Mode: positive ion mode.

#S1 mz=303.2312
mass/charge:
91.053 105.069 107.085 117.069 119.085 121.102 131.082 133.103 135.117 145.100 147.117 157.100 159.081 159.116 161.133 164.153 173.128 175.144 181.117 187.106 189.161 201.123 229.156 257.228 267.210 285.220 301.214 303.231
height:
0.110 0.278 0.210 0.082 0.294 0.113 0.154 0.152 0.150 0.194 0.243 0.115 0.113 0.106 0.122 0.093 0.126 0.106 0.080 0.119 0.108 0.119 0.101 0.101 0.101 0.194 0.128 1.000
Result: The ion is C20H31O2+. tR 429 s.
Annotated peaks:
91.053 C7H7+
105.069 C8H9+ (loss of C12H22O2)
107.085 C8H11+ (loss of C12H20O2)
117.069 C9H9+ (loss of C11H22O2)
119.085 C9H11+ (loss of C11H20O2)
135.117 C10H15+ (loss of C10H16O2)
145.100 C11H13+ (loss of C9H18O2)
147.117 C11H15+ (loss of C9H16O2)
157.100 C12H13+ (loss of C8H18O2)
159.116 C12H15+ (loss of C8H16O2)
161.133 C12H17+ (loss of C8H14O2)
267.210 C20H27+ (loss of 2 H2O)
285.220 C20H29O+ (loss of H2O)
303.231 C20H31O2+ (precursor)

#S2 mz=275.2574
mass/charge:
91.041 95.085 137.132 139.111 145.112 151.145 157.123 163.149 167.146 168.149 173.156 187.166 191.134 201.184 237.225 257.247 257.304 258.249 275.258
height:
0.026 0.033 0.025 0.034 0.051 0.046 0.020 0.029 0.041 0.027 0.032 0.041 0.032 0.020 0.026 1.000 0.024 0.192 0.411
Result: The ion is C16H35O3+. This ion alone may not settle the call. tR 492 s.
Annotated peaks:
257.247 C16H33O2+ (loss of H2O)
275.258 C16H35O3+ (precursor)

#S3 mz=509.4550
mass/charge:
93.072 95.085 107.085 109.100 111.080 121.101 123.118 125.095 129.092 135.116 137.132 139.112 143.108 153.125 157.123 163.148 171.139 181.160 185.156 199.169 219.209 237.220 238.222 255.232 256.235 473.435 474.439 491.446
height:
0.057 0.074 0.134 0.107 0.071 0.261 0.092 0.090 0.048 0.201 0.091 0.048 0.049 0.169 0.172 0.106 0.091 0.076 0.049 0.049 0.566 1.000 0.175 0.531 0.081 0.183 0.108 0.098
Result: The ion is C32H61O4+. tR 447 s.
Annotated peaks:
95.085 C7H11+
107.085 C8H11+
109.100 C8H13+
111.080 C7H11O+
121.101 C9H13+
135.116 C10H15+
137.132 C10H17+
139.112 C9H15O+
163.148 C12H19+
199.169 C12H23O2+
219.209 C16H27+
237.220 C16H29O+
255.232 C16H31O2+
473.435 C32H57O2+ (loss of 2 H2O)
474.439 C32H58O2+•
491.446 C32H59O3+ (loss of H2O)

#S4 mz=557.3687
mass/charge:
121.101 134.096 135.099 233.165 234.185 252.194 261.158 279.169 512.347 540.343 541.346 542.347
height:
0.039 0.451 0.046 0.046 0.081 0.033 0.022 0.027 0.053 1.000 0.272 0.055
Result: Likely formula C31H45N3O5 ([M+NH4]+, ion C31H49N4O5+). tR 346 s.
Annotated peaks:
134.096 C9H12N+
233.165 C14H21N2O+
234.185 C15H24NO+
512.347 C30H46N3O4+ (loss of CH3NO)
540.343 C31H46N3O5+ (loss of NH3)

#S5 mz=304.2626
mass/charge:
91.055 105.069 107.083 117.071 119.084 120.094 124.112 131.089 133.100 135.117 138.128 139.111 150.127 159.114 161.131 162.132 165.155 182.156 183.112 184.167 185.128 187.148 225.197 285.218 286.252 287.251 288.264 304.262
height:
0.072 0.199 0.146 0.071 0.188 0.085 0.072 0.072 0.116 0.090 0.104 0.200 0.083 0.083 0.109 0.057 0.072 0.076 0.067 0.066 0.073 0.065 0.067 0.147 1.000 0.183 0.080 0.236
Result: The ion is C20H34NO+. tR 202 s.
Annotated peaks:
105.069 C8H9+ (loss of C12H25NO)
119.084 C9H11+ (loss of C11H23NO)
124.112 C8H14N+ (loss of C12H20O)
133.100 C10H13+ (loss of C10H21NO)
135.117 C10H15+ (loss of C10H19NO)
138.128 C9H16N+ (loss of C11H18O)
139.111 C9H15O+ (loss of C11H19N)
150.127 C10H16N+ (loss of C10H18O)
161.131 C12H17+ (loss of C8H17NO)
187.148 C14H19+ (loss of C6H15NO)
286.252 C20H32N+ (loss of H2O)
304.262 C20H34NO+ (precursor)

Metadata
Organism: Alcyonacea (coral)
Instrument: maXis 4G
Preparation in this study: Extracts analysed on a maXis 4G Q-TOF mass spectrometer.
Study design: Extracts of coral samples and some cyanobacterial collections were profiled by LC-MS/MS for a GNPS molecular networking survey.
This injection: method: maXis 4G, LC-MS/MS; material: coral extract
Dataset: SIO coral
Tags: coral
